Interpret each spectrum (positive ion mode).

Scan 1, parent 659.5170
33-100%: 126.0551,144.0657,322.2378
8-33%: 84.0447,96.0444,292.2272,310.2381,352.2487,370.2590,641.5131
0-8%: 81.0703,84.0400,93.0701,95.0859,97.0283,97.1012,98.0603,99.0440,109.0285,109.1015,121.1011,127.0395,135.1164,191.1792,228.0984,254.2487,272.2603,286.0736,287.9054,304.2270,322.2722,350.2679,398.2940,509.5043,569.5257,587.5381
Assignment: The ion is C36H71N2O8+. tR 426 s.
Annotated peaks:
  m/z 81.0703 C6H9+
  m/z 84.0447 C4H6NO+
  m/z 96.0444 C5H6NO+
  m/z 97.1012 C7H13+
  m/z 98.0603 C5H8NO+
  m/z 99.0440 C5H7O2+
  m/z 109.0285 C6H5O2+
  m/z 109.1015 C8H13+
  m/z 126.0551 C6H8NO2+
  m/z 144.0657 C6H10NO3+
  m/z 292.2272 C18H30NO2+
  m/z 304.2270 C19H30NO2+
  m/z 310.2381 C18H32NO3+
  m/z 322.2378 C19H32NO3+
  m/z 352.2487 C20H34NO4+
  m/z 370.2590 C20H36NO5+
  m/z 641.5131 C36H69N2O7+ (loss of H2O)

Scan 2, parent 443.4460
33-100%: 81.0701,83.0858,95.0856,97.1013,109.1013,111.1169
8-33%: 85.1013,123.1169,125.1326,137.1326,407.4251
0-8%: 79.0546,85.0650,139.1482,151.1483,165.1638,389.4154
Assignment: Ion C28H59O3+, likely [M+H]+ of C28H58O3; structure open. tR 428 s.
Annotated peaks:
  m/z 81.0701 C6H9+
  m/z 83.0858 C6H11+
  m/z 85.0650 C5H9O+
  m/z 85.1013 C6H13+
  m/z 95.0856 C7H11+
  m/z 97.1013 C7H13+
  m/z 109.1013 C8H13+
  m/z 111.1169 C8H15+
  m/z 123.1169 C9H15+
  m/z 125.1326 C9H17+
  m/z 137.1326 C10H17+
  m/z 151.1483 C11H19+
  m/z 389.4154 C28H53+ (loss of 3 H2O)
  m/z 407.4251 C28H55O+ (loss of 2 H2O)
Chance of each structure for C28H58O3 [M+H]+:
  octacosane-1,10,28-triol, OCCCCCCCCCCCCCCCCCCC(O)CCCCCCCCCO 0.17
  octacosane-1,3,27-triol, CC(O)CCCCCCCCCCCCCCCCCCCCCCCC(O)CCO 0.06
  something else 0.77

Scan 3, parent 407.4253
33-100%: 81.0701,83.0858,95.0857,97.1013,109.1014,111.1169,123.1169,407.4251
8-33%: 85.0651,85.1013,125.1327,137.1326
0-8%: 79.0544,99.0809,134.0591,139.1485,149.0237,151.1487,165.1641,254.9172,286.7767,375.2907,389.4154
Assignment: The ion is C28H55O+. Possibly an in-source product of scan 2. tR 428 s.
Annotated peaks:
  m/z 81.0701 C6H9+
  m/z 83.0858 C6H11+
  m/z 85.0651 C5H9O+
  m/z 85.1013 C6H13+
  m/z 95.0857 C7H11+
  m/z 97.1013 C7H13+
  m/z 109.1014 C8H13+
  m/z 111.1169 C8H15+
  m/z 123.1169 C9H15+
  m/z 125.1327 C9H17+
  m/z 137.1326 C10H17+
  m/z 151.1487 C11H19+
  m/z 165.1641 C12H21+
  m/z 389.4154 C28H53+ (loss of H2O)
  m/z 407.4251 precursor

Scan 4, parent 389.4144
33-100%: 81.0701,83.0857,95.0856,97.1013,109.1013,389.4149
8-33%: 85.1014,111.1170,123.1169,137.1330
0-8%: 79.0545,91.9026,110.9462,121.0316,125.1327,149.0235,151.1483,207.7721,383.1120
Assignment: Ion formula probably C28H53+. tR 430 s.
Annotated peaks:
  m/z 79.0545 C6H7+
  m/z 81.0701 C6H9+
  m/z 83.0857 C6H11+
  m/z 85.1014 C6H13+
  m/z 95.0856 C7H11+
  m/z 97.1013 C7H13+
  m/z 109.1013 C8H13+
  m/z 111.1170 C8H15+
  m/z 123.1169 C9H15+
  m/z 125.1327 C9H17+
  m/z 137.1330 C10H17+
  m/z 151.1483 C11H19+
  m/z 389.4149 precursor

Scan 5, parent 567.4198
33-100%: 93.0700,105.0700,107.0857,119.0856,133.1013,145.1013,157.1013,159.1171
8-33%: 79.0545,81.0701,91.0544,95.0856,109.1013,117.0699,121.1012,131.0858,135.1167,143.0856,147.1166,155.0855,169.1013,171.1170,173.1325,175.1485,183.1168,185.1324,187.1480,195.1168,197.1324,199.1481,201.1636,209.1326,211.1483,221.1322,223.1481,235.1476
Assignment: The ion is C40H55O2+. tR 436 s.
Annotated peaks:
  m/z 79.0545 C6H7+
  m/z 81.0701 C6H9+
  m/z 91.0544 C7H7+
  m/z 93.0700 C7H9+
  m/z 95.0856 C7H11+
  m/z 105.0700 C8H9+
  m/z 107.0857 C8H11+
  m/z 109.1013 C8H13+
  m/z 117.0699 C9H9+
  m/z 119.0856 C9H11+
  m/z 131.0858 C10H11+
  m/z 133.1013 C10H13+
  m/z 135.1167 C10H15+
  m/z 143.0856 C11H11+
  m/z 145.1013 C11H13+
  m/z 147.1166 C11H15+
  m/z 155.0855 C12H11+
  m/z 157.1013 C12H13+
  m/z 159.1171 C12H15+
  m/z 169.1013 C13H13+
  m/z 171.1170 C13H15+
  m/z 173.1325 C13H17+
  m/z 175.1485 C13H19+
  m/z 183.1168 C14H15+
  m/z 185.1324 C14H17+
  m/z 187.1480 C14H19+
  m/z 195.1168 C15H15+
  m/z 197.1324 C15H17+
  m/z 199.1481 C15H19+
  m/z 201.1636 C15H21+
  m/z 209.1326 C16H17+
  m/z 211.1483 C16H19+
  m/z 221.1322 C17H17+
  m/z 223.1481 C17H19+
  m/z 235.1476 C18H19+

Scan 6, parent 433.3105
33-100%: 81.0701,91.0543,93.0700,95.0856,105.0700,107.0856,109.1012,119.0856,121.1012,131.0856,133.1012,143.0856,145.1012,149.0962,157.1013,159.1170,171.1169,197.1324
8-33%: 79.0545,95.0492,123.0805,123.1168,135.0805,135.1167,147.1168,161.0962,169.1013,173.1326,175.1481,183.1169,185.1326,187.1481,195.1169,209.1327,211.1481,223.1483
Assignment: The ion is C30H41O2+. tR 437 s.
Annotated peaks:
  m/z 79.0545 C6H7+
  m/z 81.0701 C6H9+
  m/z 91.0543 C7H7+
  m/z 93.0700 C7H9+
  m/z 95.0492 C6H7O+
  m/z 95.0856 C7H11+
  m/z 105.0700 C8H9+
  m/z 107.0856 C8H11+
  m/z 109.1012 C8H13+
  m/z 119.0856 C9H11+
  m/z 123.0805 C8H11O+
  m/z 123.1168 C9H15+
  m/z 131.0856 C10H11+
  m/z 133.1012 C10H13+
  m/z 135.0805 C9H11O+
  m/z 135.1167 C10H15+
  m/z 143.0856 C11H11+
  m/z 145.1012 C11H13+
  m/z 147.1168 C11H15+
  m/z 149.0962 C10H13O+
  m/z 157.1013 C12H13+
  m/z 159.1170 C12H15+
  m/z 161.0962 C11H13O+
  m/z 169.1013 C13H13+
  m/z 171.1169 C13H15+
  m/z 173.1326 C13H17+
  m/z 175.1481 C13H19+
  m/z 183.1169 C14H15+
  m/z 185.1326 C14H17+
  m/z 187.1481 C14H19+
  m/z 195.1169 C15H15+
  m/z 197.1324 C15H17+
  m/z 209.1327 C16H17+
  m/z 211.1481 C16H19+
  m/z 223.1483 C17H19+

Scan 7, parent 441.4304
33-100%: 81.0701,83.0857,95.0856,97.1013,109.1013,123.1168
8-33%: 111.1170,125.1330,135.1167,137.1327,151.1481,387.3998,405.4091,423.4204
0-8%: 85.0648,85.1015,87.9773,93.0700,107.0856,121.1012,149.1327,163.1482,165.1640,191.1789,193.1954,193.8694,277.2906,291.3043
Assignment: Ion C28H57O3+, likely [M+H]+ of C28H56O3; structure open. tR 442 s.
Annotated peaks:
  m/z 81.0701 C6H9+
  m/z 83.0857 C6H11+
  m/z 85.1015 C6H13+
  m/z 93.0700 C7H9+
  m/z 95.0856 C7H11+
  m/z 97.1013 C7H13+
  m/z 107.0856 C8H11+
  m/z 109.1013 C8H13+
  m/z 111.1170 C8H15+
  m/z 123.1168 C9H15+
  m/z 125.1330 C9H17+
  m/z 135.1167 C10H15+
  m/z 137.1327 C10H17+
  m/z 149.1327 C11H17+
  m/z 151.1481 C11H19+
  m/z 163.1482 C12H19+
  m/z 165.1640 C12H21+
  m/z 387.3998 C28H51+ (loss of 3 H2O)
  m/z 405.4091 C28H53O+ (loss of 2 H2O)
  m/z 423.4204 C28H55O2+ (loss of H2O)

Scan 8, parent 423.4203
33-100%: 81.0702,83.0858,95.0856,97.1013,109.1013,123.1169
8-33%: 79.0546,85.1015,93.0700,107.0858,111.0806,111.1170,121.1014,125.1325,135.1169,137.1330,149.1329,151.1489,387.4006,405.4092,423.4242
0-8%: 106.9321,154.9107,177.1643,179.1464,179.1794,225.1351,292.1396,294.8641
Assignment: The ion is C28H55O2+. tR 444 s.
Annotated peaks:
  m/z 79.0546 C6H7+
  m/z 81.0702 C6H9+
  m/z 83.0858 C6H11+
  m/z 85.1015 C6H13+
  m/z 93.0700 C7H9+
  m/z 95.0856 C7H11+
  m/z 97.1013 C7H13+
  m/z 107.0858 C8H11+
  m/z 109.1013 C8H13+
  m/z 111.0806 C7H11O+
  m/z 111.1170 C8H15+
  m/z 123.1169 C9H15+
  m/z 125.1325 C9H17+
  m/z 135.1169 C10H15+
  m/z 137.1330 C10H17+
  m/z 149.1329 C11H17+
  m/z 151.1489 C11H19+
  m/z 177.1643 C13H21+
  m/z 179.1794 C13H23+
  m/z 387.4006 C28H51+ (loss of 2 H2O)
  m/z 405.4092 C28H53O+ (loss of H2O)
  m/z 423.4242 precursor

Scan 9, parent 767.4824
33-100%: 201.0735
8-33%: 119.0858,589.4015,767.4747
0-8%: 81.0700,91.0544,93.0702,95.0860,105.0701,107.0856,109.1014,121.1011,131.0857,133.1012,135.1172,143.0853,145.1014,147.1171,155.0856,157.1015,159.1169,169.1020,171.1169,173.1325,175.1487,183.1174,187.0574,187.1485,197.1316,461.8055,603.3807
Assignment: Ion C47H68NaO7+, likely [M+Na]+ of C47H68O7; structure open. tR 450 s.
Annotated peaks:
  m/z 93.0702 C7H9+
  m/z 107.0856 C8H11+
  m/z 119.0858 C9H11+
  m/z 133.1012 C10H13+
  m/z 145.1014 C11H13+
  m/z 147.1171 C11H15+
  m/z 157.1015 C12H13+
  m/z 159.1169 C12H15+
  m/z 173.1325 C13H17+
  m/z 201.0735 C7H14NaO5+
  m/z 589.4015 C40H54NaO2+
  m/z 603.3807 C40H52NaO3+

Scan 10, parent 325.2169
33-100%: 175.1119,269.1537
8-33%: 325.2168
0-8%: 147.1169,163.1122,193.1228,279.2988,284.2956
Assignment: The ion is C22H29O2+. tR 455 s.
Annotated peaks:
  m/z 147.1169 C11H15+
  m/z 175.1119 C12H15O+
  m/z 193.1228 C12H17O2+
  m/z 269.1537 C18H21O2+ (loss of C4H8)
  m/z 325.2168 precursor

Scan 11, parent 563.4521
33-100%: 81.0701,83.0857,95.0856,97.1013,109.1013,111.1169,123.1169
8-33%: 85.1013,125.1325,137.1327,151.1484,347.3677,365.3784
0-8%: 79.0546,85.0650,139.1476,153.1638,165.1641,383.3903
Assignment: Ion C31H63O8+, likely [M+H]+ of C31H62O8; structure open. tR 473 s.
Annotated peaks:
  m/z 81.0701 C6H9+
  m/z 83.0857 C6H11+
  m/z 85.1013 C6H13+
  m/z 95.0856 C7H11+
  m/z 97.1013 C7H13+
  m/z 109.1013 C8H13+
  m/z 111.1169 C8H15+
  m/z 123.1169 C9H15+
  m/z 125.1325 C9H17+
  m/z 137.1327 C10H17+
  m/z 139.1476 C10H19+
  m/z 151.1484 C11H19+
  m/z 365.3784 C25H49O+
  m/z 383.3903 C25H51O2+
Chance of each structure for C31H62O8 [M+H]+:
  CC(O)CCCCCCCCCCCCCCCCCCCCC(O)CCOC1OC(CO)C(O)C(O)C1O (in silico) 0.12
  something else 0.88

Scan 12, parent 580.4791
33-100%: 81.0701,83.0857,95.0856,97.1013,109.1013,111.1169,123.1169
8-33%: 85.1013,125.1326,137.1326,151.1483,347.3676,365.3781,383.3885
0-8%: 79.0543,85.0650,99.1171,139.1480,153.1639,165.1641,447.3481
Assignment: Ion C31H66NO8+, likely [M+NH4]+ of C31H62O8; structure open. tR 473 s.
Annotated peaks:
  m/z 81.0701 C6H9+
  m/z 83.0857 C6H11+
  m/z 85.1013 C6H13+
  m/z 95.0856 C7H11+
  m/z 97.1013 C7H13+
  m/z 109.1013 C8H13+
  m/z 111.1169 C8H15+
  m/z 123.1169 C9H15+
  m/z 125.1326 C9H17+
  m/z 137.1326 C10H17+
  m/z 139.1480 C10H19+
  m/z 151.1483 C11H19+
  m/z 165.1641 C12H21+
  m/z 383.3885 C25H51O2+
Chance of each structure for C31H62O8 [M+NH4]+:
  CC(O)CCCCCCCCCCCCCCCCCCCCC(O)CCOC1OC(CO)C(O)C(O)C1O (in silico) 0.12
  something else 0.88

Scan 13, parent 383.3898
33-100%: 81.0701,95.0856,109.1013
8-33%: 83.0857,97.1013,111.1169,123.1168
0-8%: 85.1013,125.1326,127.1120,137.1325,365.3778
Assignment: The ion is C25H51O2+. Possibly an in-source product of scan 12. tR 474 s.
Annotated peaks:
  m/z 81.0701 C6H9+
  m/z 83.0857 C6H11+
  m/z 85.1013 C6H13+
  m/z 95.0856 C7H11+
  m/z 97.1013 C7H13+
  m/z 109.1013 C8H13+
  m/z 111.1169 C8H15+
  m/z 123.1168 C9H15+
  m/z 137.1325 C10H17+

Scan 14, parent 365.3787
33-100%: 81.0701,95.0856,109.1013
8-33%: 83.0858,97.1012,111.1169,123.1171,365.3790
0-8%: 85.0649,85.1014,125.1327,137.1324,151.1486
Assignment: Ion formula probably C25H49O+. May be an in-source fragment of scan 11. tR 474 s.
Annotated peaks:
  m/z 81.0701 C6H9+
  m/z 83.0858 C6H11+
  m/z 85.1014 C6H13+
  m/z 95.0856 C7H11+
  m/z 97.1012 C7H13+
  m/z 109.1013 C8H13+
  m/z 111.1169 C8H15+
  m/z 123.1171 C9H15+
  m/z 125.1327 C9H17+
  m/z 137.1324 C10H17+
  m/z 365.3790 precursor

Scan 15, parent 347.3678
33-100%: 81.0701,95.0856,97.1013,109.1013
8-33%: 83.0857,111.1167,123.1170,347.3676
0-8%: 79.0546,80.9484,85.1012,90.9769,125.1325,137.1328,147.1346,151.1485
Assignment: Ion formula probably C25H47+. Possibly an in-source product of scan 12. tR 475 s.
Annotated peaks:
  m/z 79.0546 C6H7+
  m/z 81.0701 C6H9+
  m/z 83.0857 C6H11+
  m/z 85.1012 C6H13+
  m/z 95.0856 C7H11+
  m/z 97.1013 C7H13+
  m/z 109.1013 C8H13+
  m/z 111.1167 C8H15+
  m/z 123.1170 C9H15+
  m/z 125.1325 C9H17+
  m/z 137.1328 C10H17+
  m/z 151.1485 C11H19+
  m/z 347.3676 precursor

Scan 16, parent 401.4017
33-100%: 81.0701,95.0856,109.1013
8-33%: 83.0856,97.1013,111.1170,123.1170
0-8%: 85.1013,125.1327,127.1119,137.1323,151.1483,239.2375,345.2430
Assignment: Ion C25H53O3+, likely [M+H]+ of C25H52O3; structure open. Class: Fatty Acyls. tR 476 s.
Annotated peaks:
  m/z 81.0701 C6H9+
  m/z 83.0856 C6H11+
  m/z 95.0856 C7H11+
  m/z 97.1013 C7H13+
  m/z 109.1013 C8H13+
  m/z 111.1170 C8H15+
  m/z 123.1170 C9H15+

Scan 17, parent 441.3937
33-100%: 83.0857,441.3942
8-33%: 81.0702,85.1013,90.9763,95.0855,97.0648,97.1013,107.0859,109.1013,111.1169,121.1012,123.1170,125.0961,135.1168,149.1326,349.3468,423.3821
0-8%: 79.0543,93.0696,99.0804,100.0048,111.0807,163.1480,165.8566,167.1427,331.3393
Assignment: The ion is C27H53O4+. tR 476 s.
Annotated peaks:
  m/z 79.0543 C6H7+
  m/z 81.0702 C6H9+
  m/z 83.0857 C6H11+
  m/z 85.1013 C6H13+
  m/z 93.0696 C7H9+
  m/z 95.0855 C7H11+
  m/z 97.0648 C6H9O+
  m/z 97.1013 C7H13+
  m/z 99.0804 C6H11O+
  m/z 107.0859 C8H11+
  m/z 109.1013 C8H13+
  m/z 111.0807 C7H11O+
  m/z 111.1169 C8H15+
  m/z 123.1170 C9H15+
  m/z 125.0961 C8H13O+
  m/z 135.1168 C10H15+
  m/z 149.1326 C11H17+
  m/z 163.1480 C12H19+
  m/z 167.1427 C11H19O+
  m/z 349.3468 C24H45O+ (loss of C3H8O3)
  m/z 423.3821 C27H51O3+ (loss of H2O)
  m/z 441.3942 precursor

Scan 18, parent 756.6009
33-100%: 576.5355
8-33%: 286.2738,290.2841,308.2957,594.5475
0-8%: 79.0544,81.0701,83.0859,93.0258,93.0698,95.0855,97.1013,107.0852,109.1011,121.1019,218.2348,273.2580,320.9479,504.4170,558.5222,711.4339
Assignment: Ion C43H82NO9+, likely [M+H]+ of C43H81NO9; structure open. tR 484 s.
Annotated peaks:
  m/z 81.0701 C6H9+
  m/z 93.0698 C7H9+
  m/z 95.0855 C7H11+
  m/z 97.1013 C7H13+
  m/z 273.2580 C20H33+
  m/z 286.2738 C17H36NO2+
  m/z 290.2841 C20H36N+
  m/z 308.2957 C20H38NO+
  m/z 576.5355 C37H70NO3+
  m/z 594.5475 C37H72NO4+

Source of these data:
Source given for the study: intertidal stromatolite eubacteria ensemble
MS platform: Q Exactive
Preparation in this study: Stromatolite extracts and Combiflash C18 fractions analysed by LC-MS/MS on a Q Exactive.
Setting: intertidal pool
Dataset: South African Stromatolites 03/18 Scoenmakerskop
